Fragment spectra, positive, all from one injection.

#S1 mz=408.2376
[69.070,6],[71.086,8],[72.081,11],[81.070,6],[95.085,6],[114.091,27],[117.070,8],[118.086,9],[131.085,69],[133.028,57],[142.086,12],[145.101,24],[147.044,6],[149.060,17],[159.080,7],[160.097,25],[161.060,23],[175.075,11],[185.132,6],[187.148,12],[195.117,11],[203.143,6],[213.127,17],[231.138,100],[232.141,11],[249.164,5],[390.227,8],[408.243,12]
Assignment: C22H34NO6+; most likely C22H33NO6 as [M+H]+. No structure assigned. Class: Naphthofurans. Observed at 5.0 min.
Possible structures for C22H33NO6 [M+H]+ (probability): Berkedrimane B, CC(=O)NC(C(=O)OC1CCC(C)(C)C2CC=C3C(=O)OCC3(O)C12C)C(C)C, p=0.47; Minioluteumide D, CC(=O)NC(C(=O)OC1CCC(C)(C)C2CC(O)C3=C(COC3=O)C12C)C(C)C, p=0.08; something else, p=0.45
Peaks: 69.070: C5H9+; 71.086: C5H11+; 72.081: C4H10N+; 81.070: C6H9+; 95.085: C7H11+; 114.091: C6H12NO+; 117.070: C9H9+; 118.086: C5H12NO2+; 131.085: C10H11+; 133.028: C8H5O2+; 142.086: C7H12NO2+; 145.101: C11H13+; 147.044: C9H7O2+; 149.060: C9H9O2+; 159.080: C11H11O+; 160.097: C7H14NO3+; 161.060: C10H9O2+; 175.075: C11H11O2+; 185.132: C14H17+; 187.148: C14H19+; 195.117: C15H15+; 203.143: C14H19O+; 213.127: C15H17O+; 231.138: C15H19O2+; 249.164: C19H21+; 390.227: C22H32NO5+ (loss of H2O)

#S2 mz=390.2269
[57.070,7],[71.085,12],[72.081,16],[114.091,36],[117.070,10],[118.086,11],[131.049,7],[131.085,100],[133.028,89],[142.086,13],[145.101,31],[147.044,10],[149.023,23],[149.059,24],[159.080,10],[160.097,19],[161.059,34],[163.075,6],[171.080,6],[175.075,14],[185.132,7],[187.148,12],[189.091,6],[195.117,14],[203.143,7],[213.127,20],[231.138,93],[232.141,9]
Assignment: Composition C22H32NO5+; not identified further. Class: Naphthofurans. Observed at 5.0 min.
Peaks: 57.070: C4H9+; 71.085: C5H11+; 72.081: C4H10N+; 114.091: C6H12NO+; 117.070: C9H9+; 118.086: C5H12NO2+; 131.049: C9H7O+; 131.085: C10H11+; 133.028: C8H5O2+; 142.086: C7H12NO2+; 145.101: C11H13+; 147.044: C9H7O2+; 149.023: C8H5O3+; 149.059: C9H9O2+; 159.080: C11H11O+; 160.097: C7H14NO3+; 161.059: C10H9O2+; 163.075: C10H11O2+; 171.080: C12H11O+; 175.075: C11H11O2+; 185.132: C14H17+; 187.148: C14H19+; 189.091: C12H13O2+; 195.117: C15H15+; 203.143: C14H19O+; 213.127: C15H17O+; 231.138: C15H19O2+

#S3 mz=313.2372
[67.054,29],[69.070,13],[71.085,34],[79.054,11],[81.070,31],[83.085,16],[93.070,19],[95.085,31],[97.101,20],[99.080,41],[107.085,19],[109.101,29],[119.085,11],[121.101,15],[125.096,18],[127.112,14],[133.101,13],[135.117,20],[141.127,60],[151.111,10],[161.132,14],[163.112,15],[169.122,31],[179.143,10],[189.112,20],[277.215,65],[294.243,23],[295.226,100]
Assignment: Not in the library, but it fragments like FA 18:2;O offset by +15.9949 = +O. That gives C18H32O4 ([M+H]+). The scaffold is a hypothesis. Observed at 5.0 min.
Peaks: 67.054: C5H7+; 69.070: C5H9+; 71.085: C5H11+; 79.054: C6H7+; 81.070: C6H9+; 83.085: C6H11+; 93.070: C7H9+; 95.085: C7H11+; 97.101: C7H13+; 99.080: C6H11O+; 107.085: C8H11+; 109.101: C8H13+; 119.085: C9H11+; 125.096: C8H13O+; 127.112: C8H15O+; 133.101: C10H13+; 135.117: C10H15+; 151.111: C10H15O+; 161.132: C12H17+; 163.112: C11H15O+; 169.122: C10H17O2+; 179.143: C12H19O+; 277.215: C18H29O2+ (loss of 2 H2O); 295.226: C18H31O3+ (loss of H2O)

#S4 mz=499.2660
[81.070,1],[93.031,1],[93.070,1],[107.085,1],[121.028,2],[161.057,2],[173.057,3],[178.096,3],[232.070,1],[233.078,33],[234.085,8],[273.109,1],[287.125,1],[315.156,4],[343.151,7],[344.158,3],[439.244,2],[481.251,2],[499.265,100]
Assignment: C27H40NaO7+; most likely C27H40O7 as [M+Na]+. No structure assigned. Observed at 5.0 min.
Possible structures for C27H40O7 [M+Na]+ (probability): asnovolin I, COC(=O)CCC1(C)C(C(C)(C)O)CCC(C)C12CC1(C)C(C)=C(C(=O)OC)C(=O)C(C)=C1O2, p=0.13; something else, p=0.87
Peaks: 121.028: C7H5O2+; 161.057: C8H10NaO2+; 173.057: C9H10NaO2+; 233.078: C11H14NaO4+; 234.085: C11H15NaO4+•; 315.156: C17H24NaO4+; 343.151: C18H24NaO5+; 439.244: C25H36NaO5+ (loss of C2H4O2); 499.265: C27H40NaO7+ precursor

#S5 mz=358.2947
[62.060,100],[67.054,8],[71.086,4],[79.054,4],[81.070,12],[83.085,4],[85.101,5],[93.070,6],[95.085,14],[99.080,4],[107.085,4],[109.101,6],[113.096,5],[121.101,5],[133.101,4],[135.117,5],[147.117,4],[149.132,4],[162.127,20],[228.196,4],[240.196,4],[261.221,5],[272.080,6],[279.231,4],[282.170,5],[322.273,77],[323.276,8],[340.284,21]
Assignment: Composition C20H40NO4+; not identified further. Observed at 5.0 min.
Peaks: 62.060: C2H8NO+; 67.054: C5H7+; 71.086: C5H11+; 79.054: C6H7+; 81.070: C6H9+; 85.101: C6H13+; 93.070: C7H9+; 95.085: C7H11+; 99.080: C6H11O+; 107.085: C8H11+; 109.101: C8H13+; 113.096: C7H13O+; 135.117: C10H15+; 147.117: C11H15+; 149.132: C11H17+; 162.127: C11H16N+; 261.221: C18H29O+ (loss of C2H11NO3); 279.231: C18H31O2+ (loss of C2H9NO2); 322.273: C20H36NO2+ (loss of 2 H2O); 340.284: C20H38NO3+ (loss of H2O)

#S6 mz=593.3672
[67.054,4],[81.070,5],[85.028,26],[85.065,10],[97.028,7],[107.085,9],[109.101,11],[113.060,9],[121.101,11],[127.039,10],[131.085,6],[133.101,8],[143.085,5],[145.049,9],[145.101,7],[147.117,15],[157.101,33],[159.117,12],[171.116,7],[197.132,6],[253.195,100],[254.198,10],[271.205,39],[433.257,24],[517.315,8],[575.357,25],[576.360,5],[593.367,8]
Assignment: Composition C33H53O9+; not identified further. Class: Steroids and steroid derivatives. Observed at 5.0 min.
Peaks: 67.054: C5H7+; 81.070: C6H9+; 85.028: C4H5O2+; 85.065: C5H9O+; 97.028: C5H5O2+; 107.085: C8H11+; 109.101: C8H13+; 113.060: C6H9O2+; 127.039: C6H7O3+; 131.085: C10H11+; 133.101: C10H13+; 143.085: C11H11+; 145.049: C6H9O4+; 145.101: C11H13+; 147.117: C11H15+; 157.101: C12H13+; 159.117: C12H15+; 171.116: C13H15+; 197.132: C15H17+; 253.195: C19H25+; 271.205: C19H27O+; 433.257: C25H37O6+; 517.315: C30H45O7+ (loss of C3H8O2); 575.357: C33H51O8+ (loss of H2O); 593.367: C33H53O9+ precursor

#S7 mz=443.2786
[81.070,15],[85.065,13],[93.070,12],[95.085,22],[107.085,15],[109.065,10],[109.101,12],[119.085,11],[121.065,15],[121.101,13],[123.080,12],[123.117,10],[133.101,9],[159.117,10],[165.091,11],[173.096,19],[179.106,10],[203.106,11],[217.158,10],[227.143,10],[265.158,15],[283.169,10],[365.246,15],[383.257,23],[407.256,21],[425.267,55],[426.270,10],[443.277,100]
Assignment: Composition C27H39O5+; not identified further. Observed at 5.1 min.
Peaks: 81.070: C6H9+; 85.065: C5H9O+; 93.070: C7H9+; 95.085: C7H11+; 107.085: C8H11+; 109.065: C7H9O+; 109.101: C8H13+; 119.085: C9H11+; 121.065: C8H9O+; 123.080: C8H11O+; 123.117: C9H15+; 133.101: C10H13+; 159.117: C12H15+; 165.091: C10H13O2+; 173.096: C12H13O+; 179.106: C11H15O2+; 203.106: C13H15O2+; 217.158: C15H21O+; 227.143: C16H19O+; 265.158: C19H21O+; 283.169: C19H23O2+; 365.246: C25H33O2+ (loss of C2H6O3); 383.257: C25H35O3+ (loss of C2H4O2); 425.267: C27H37O4+ (loss of H2O); 443.277: C27H39O5+ precursor

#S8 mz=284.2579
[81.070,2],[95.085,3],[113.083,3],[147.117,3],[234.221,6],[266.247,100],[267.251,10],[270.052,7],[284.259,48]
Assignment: C17H34NO2+; most likely C17H33NO2 as [M+H]+. No structure assigned. Observed at 5.1 min.
Peaks: 234.221: C16H28N+ (loss of CH6O2); 266.247: C17H32NO+ (loss of H2O); 284.259: C17H34NO2+ precursor

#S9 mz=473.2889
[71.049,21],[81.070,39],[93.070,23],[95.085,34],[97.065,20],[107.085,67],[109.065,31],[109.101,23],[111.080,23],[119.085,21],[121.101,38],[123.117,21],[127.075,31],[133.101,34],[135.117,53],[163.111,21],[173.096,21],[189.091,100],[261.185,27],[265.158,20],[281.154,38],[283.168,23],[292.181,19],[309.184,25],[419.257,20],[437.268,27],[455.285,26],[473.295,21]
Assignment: Composition C28H41O6+; not identified further. Observed at 5.1 min.
Peaks: 71.049: C4H7O+; 81.070: C6H9+; 93.070: C7H9+; 95.085: C7H11+; 97.065: C6H9O+; 107.085: C8H11+; 109.065: C7H9O+; 109.101: C8H13+; 111.080: C7H11O+; 119.085: C9H11+; 123.117: C9H15+; 127.075: C7H11O2+; 133.101: C10H13+; 135.117: C10H15+; 163.111: C11H15O+; 173.096: C12H13O+; 189.091: C12H13O2+; 261.185: C17H25O2+; 265.158: C19H21O+; 281.154: C19H21O2+; 283.168: C19H23O2+; 292.181: C21H24O+•; 309.184: C21H25O2+; 419.257: C28H35O3+ (loss of 3 H2O); 437.268: C28H37O4+ (loss of 2 H2O)

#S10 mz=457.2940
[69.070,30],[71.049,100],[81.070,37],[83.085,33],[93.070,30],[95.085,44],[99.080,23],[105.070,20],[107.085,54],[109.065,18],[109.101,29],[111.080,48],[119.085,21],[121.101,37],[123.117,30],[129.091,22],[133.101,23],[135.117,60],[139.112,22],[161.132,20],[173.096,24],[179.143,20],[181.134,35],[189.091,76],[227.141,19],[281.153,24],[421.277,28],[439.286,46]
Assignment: Composition C28H41O5+; not identified further. Observed at 5.1 min.
Peaks: 69.070: C5H9+; 71.049: C4H7O+; 81.070: C6H9+; 83.085: C6H11+; 93.070: C7H9+; 95.085: C7H11+; 99.080: C6H11O+; 105.070: C8H9+; 107.085: C8H11+; 109.065: C7H9O+; 109.101: C8H13+; 111.080: C7H11O+; 119.085: C9H11+; 123.117: C9H15+; 129.091: C7H13O2+; 133.101: C10H13+; 135.117: C10H15+; 139.112: C9H15O+; 161.132: C12H17+; 173.096: C12H13O+; 179.143: C12H19O+; 189.091: C12H13O2+; 281.153: C19H21O2+

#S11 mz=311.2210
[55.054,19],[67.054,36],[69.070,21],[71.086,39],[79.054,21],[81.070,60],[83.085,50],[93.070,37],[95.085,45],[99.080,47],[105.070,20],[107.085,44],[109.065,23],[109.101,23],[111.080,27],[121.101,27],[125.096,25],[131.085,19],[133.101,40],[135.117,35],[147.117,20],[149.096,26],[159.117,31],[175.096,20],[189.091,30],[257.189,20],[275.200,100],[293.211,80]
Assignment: Composition C18H31O4+; not identified further. Observed at 5.1 min.
Peaks: 55.054: C4H7+; 67.054: C5H7+; 69.070: C5H9+; 71.086: C5H11+; 79.054: C6H7+; 81.070: C6H9+; 83.085: C6H11+; 93.070: C7H9+; 95.085: C7H11+; 99.080: C6H11O+; 105.070: C8H9+; 107.085: C8H11+; 109.065: C7H9O+; 109.101: C8H13+; 111.080: C7H11O+; 125.096: C8H13O+; 131.085: C10H11+; 133.101: C10H13+; 135.117: C10H15+; 147.117: C11H15+; 149.096: C10H13O+; 159.117: C12H15+; 175.096: C8H15O4+; 257.189: C18H25O+ (loss of 3 H2O); 275.200: C18H27O2+ (loss of 2 H2O); 293.211: C18H29O3+ (loss of H2O)

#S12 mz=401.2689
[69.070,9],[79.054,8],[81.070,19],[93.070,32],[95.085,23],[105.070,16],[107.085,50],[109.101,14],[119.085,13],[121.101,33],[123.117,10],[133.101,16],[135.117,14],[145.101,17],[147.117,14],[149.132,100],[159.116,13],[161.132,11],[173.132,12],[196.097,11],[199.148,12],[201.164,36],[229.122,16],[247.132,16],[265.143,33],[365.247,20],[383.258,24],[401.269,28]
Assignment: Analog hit: terpestacin | CC1=CCC2(C)C(=O)C(O)=C(C(C)CO)C2CC=C(C)C(O)CCC(C)=CCC1 | [M+H-H2O]+ | delta +15.9949 | +O. That gives C25H37O4+. Treat the relationship as a lead only. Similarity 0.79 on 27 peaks. Observed at 5.1 min.
Peaks: 81.070: C6H9+; 93.070: C7H9+; 95.085: C7H11+; 105.070: C8H9+; 107.085: C8H11+; 109.101: C8H13+; 119.085: C9H11+; 123.117: C9H15+; 133.101: C10H13+; 135.117: C10H15+; 145.101: C11H13+; 147.117: C11H15+; 149.132: C11H17+; 159.116: C12H15+; 161.132: C12H17+; 173.132: C13H17+; 201.164: C15H21+; 229.122: C15H17O2+; 247.132: C15H19O3+; 365.247: C25H33O2+ (loss of 2 H2O); 383.258: C25H35O3+ (loss of H2O); 401.269: C25H37O4+ precursor

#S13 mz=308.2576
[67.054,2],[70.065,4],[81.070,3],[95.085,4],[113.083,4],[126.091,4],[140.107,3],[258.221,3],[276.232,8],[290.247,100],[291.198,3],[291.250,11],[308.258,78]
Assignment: C19H34NO2+; most likely C19H33NO2 as [M+H]+. No structure assigned. Observed at 5.2 min.
Possible structures for C19H33NO2 [M+H]+ (probability): Pumiliotoxin A, CCC(O)C(C)=CCC(C)C=C1CN2CCCC2C(C)(O)C1, p=0.12; CCC=C(C)C(O)CC(C)C=C1CN2CCCC2C(C)(O)C1, p=0.04; something else, p=0.84
Peaks: 276.232: C18H30NO+ (loss of CH4O); 290.247: C19H32NO+ (loss of H2O); 308.258: C19H34NO2+ precursor

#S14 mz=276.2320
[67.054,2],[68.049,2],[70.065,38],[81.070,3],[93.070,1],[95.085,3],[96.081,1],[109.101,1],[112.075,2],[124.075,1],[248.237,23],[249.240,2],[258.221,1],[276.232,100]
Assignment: Composition C18H30NO+; not identified further. Observed at 5.2 min.
Peaks: 67.054: C5H7+; 68.049: C4H6N+; 70.065: C4H8N+; 81.070: C6H9+; 95.085: C7H11+; 112.075: C6H10NO+; 248.237: C17H30N+ (loss of CO); 276.232: C18H30NO+ precursor

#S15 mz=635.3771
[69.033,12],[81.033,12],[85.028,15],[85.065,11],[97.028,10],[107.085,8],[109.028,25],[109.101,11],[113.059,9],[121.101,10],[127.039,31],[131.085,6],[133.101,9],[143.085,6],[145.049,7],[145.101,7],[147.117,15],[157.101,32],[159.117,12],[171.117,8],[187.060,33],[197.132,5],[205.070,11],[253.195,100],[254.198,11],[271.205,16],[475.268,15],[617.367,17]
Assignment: C35H55O10+; most likely C35H54O10 as [M+H]+. No structure assigned. Class: Steroids and steroid derivatives. Observed at 5.2 min.
Peaks: 69.033: C4H5O+; 81.033: C5H5O+; 85.028: C4H5O2+; 85.065: C5H9O+; 97.028: C5H5O2+; 107.085: C8H11+; 109.028: C6H5O2+; 109.101: C8H13+; 113.059: C6H9O2+; 127.039: C6H7O3+; 131.085: C10H11+; 133.101: C10H13+; 143.085: C11H11+; 145.049: C6H9O4+; 145.101: C11H13+; 147.117: C11H15+; 157.101: C12H13+; 159.117: C12H15+; 171.117: C13H15+; 187.060: C8H11O5+; 197.132: C15H17+; 205.070: C8H13O6+; 253.195: C19H25+; 271.205: C19H27O+; 475.268: C27H39O7+; 617.367: C35H53O9+ (loss of H2O)

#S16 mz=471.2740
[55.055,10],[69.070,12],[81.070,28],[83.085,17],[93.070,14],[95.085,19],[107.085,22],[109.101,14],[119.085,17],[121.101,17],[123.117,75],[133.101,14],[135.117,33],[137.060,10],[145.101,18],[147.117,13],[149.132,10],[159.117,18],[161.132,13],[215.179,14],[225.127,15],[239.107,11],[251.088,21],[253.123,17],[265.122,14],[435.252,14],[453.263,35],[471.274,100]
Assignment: Ion formula probably C28H39O6+. Observed at 5.2 min.
Peaks: 55.055: C4H7+; 69.070: C5H9+; 81.070: C6H9+; 83.085: C6H11+; 93.070: C7H9+; 95.085: C7H11+; 107.085: C8H11+; 109.101: C8H13+; 119.085: C9H11+; 123.117: C9H15+; 133.101: C10H13+; 135.117: C10H15+; 137.060: C8H9O2+; 145.101: C11H13+; 147.117: C11H15+; 149.132: C11H17+; 159.117: C12H15+; 161.132: C12H17+; 215.179: C16H23+; 225.127: C16H17O+; 239.107: C16H15O2+; 253.123: C17H17O2+; 265.122: C18H17O2+; 435.252: C28H35O4+ (loss of 2 H2O); 453.263: C28H37O5+ (loss of H2O); 471.274: C28H39O6+ precursor

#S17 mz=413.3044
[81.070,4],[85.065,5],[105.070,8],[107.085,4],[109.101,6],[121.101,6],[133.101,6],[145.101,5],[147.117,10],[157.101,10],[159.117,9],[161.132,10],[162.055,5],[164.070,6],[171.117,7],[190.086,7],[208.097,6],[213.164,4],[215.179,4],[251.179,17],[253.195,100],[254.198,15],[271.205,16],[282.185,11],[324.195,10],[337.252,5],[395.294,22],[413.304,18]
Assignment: Composition C27H41O3+; not identified further. Class: Steroids and steroid derivatives. Observed at 5.2 min.
Peaks: 81.070: C6H9+; 85.065: C5H9O+; 105.070: C8H9+; 107.085: C8H11+; 109.101: C8H13+; 133.101: C10H13+; 145.101: C11H13+; 147.117: C11H15+; 157.101: C12H13+; 159.117: C12H15+; 161.132: C12H17+; 171.117: C13H15+; 213.164: C16H21+; 215.179: C16H23+; 251.179: C19H23+; 253.195: C19H25+; 271.205: C19H27O+; 337.252: C24H33O+ (loss of C3H8O2); 395.294: C27H39O2+ (loss of H2O); 413.304: C27H41O3+ precursor

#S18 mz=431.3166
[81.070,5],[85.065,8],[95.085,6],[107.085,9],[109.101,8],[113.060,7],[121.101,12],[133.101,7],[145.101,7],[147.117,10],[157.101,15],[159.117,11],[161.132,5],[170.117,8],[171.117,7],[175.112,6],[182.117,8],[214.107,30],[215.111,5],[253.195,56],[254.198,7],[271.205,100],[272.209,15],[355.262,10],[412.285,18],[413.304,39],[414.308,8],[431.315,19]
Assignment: C27H43O4+; most likely C27H42O4 as [M+H]+. No structure assigned. Class: Steroids and steroid derivatives. Observed at 5.2 min.
Peaks: 81.070: C6H9+; 85.065: C5H9O+; 95.085: C7H11+; 107.085: C8H11+; 109.101: C8H13+; 113.060: C6H9O2+; 133.101: C10H13+; 145.101: C11H13+; 147.117: C11H15+; 157.101: C12H13+; 159.117: C12H15+; 161.132: C12H17+; 171.117: C13H15+; 175.112: C12H15O+; 253.195: C19H25+; 271.205: C19H27O+; 355.262: C24H35O2+ (loss of C3H8O2); 413.304: C27H41O3+ (loss of H2O); 431.315: C27H43O4+ precursor

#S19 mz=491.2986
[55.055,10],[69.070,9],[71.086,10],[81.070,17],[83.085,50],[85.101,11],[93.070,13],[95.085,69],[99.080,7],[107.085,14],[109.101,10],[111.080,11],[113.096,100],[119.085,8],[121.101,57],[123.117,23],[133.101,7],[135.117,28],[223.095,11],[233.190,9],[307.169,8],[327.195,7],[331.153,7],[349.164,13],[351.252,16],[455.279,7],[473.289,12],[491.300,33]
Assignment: Composition C28H43O7+; not identified further. Observed at 5.2 min.
Peaks: 55.055: C4H7+; 69.070: C5H9+; 71.086: C5H11+; 81.070: C6H9+; 83.085: C6H11+; 85.101: C6H13+; 93.070: C7H9+; 95.085: C7H11+; 99.080: C6H11O+; 107.085: C8H11+; 109.101: C8H13+; 111.080: C7H11O+; 113.096: C7H13O+; 119.085: C9H11+; 123.117: C9H15+; 133.101: C10H13+; 135.117: C10H15+; 223.095: C12H15O4+; 233.190: C16H25O+; 327.195: C21H27O3+; 331.153: C19H23O5+; 349.164: C19H25O6+; 351.252: C21H35O4+; 455.279: C28H39O5+ (loss of 2 H2O); 473.289: C28H41O6+ (loss of H2O); 491.300: C28H43O7+ precursor

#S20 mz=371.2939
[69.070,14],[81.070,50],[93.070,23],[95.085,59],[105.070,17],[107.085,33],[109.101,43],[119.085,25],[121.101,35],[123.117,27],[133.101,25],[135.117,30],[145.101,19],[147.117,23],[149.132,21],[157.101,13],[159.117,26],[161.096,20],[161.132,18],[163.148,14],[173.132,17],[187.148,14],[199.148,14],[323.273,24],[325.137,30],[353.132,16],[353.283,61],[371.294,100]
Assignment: Composition C25H39O2+; not identified further. Observed at 5.2 min.
Peaks: 69.070: C5H9+; 81.070: C6H9+; 93.070: C7H9+; 95.085: C7H11+; 105.070: C8H9+; 107.085: C8H11+; 109.101: C8H13+; 119.085: C9H11+; 123.117: C9H15+; 133.101: C10H13+; 135.117: C10H15+; 145.101: C11H13+; 147.117: C11H15+; 149.132: C11H17+; 157.101: C12H13+; 159.117: C12H15+; 161.096: C11H13O+; 161.132: C12H17+; 163.148: C12H19+; 173.132: C13H17+; 187.148: C14H19+; 199.148: C15H19+; 323.273: C24H35+ (loss of CH4O2); 353.283: C25H37O+ (loss of H2O); 371.294: C25H39O2+ precursor

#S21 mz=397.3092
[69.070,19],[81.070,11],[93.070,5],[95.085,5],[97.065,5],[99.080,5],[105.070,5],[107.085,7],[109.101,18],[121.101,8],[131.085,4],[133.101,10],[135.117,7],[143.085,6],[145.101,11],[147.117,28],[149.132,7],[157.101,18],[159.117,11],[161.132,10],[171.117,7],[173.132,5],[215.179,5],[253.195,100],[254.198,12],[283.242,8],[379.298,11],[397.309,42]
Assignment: Composition C27H41O2+; not identified further. Observed at 5.2 min.
Peaks: 69.070: C5H9+; 81.070: C6H9+; 93.070: C7H9+; 95.085: C7H11+; 97.065: C6H9O+; 99.080: C6H11O+; 105.070: C8H9+; 107.085: C8H11+; 109.101: C8H13+; 131.085: C10H11+; 133.101: C10H13+; 135.117: C10H15+; 143.085: C11H11+; 145.101: C11H13+; 147.117: C11H15+; 149.132: C11H17+; 157.101: C12H13+; 159.117: C12H15+; 161.132: C12H17+; 171.117: C13H15+; 173.132: C13H17+; 215.179: C16H23+; 253.195: C19H25+; 283.242: C21H31+; 379.298: C27H39O+ (loss of H2O); 397.309: C27H41O2+ precursor

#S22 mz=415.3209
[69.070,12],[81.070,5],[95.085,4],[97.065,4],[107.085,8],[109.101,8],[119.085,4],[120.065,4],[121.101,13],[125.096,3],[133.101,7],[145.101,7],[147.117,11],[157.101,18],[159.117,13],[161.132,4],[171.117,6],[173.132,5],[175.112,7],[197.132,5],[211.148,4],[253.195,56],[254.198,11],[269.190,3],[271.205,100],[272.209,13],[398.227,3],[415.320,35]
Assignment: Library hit: diosgenin; C27H42O3; [M+H]+; C1CC(C)COC12OC1CC3C4CC=C5CC(O)CCC5(C)C4CCC3(C)C1C2C. Observed at 5.2 min.
Peaks: 81.070: C6H9+; 95.085: C7H11+; 107.085: C8H11+; 109.101: C8H13+; 119.085: C9H11+; 133.101: C10H13+; 145.101: C11H13+; 147.117: C11H15+; 157.101: C12H13+; 159.117: C12H15+; 161.132: C12H17+; 171.117: C13H15+; 173.132: C13H17+; 175.112: C12H15O+; 197.132: C15H17+; 211.148: C16H19+; 253.195: C19H25+; 271.205: C19H27O+; 415.320: C27H43O3+ precursor

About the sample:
Species: Alternaria
Acquired on: Q Exactive
Sample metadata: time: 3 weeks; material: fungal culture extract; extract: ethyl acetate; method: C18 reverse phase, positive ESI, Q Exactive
Title: Chemical and Genetic Fungal Diversity
Tags: LCMS, ALTERNARIA
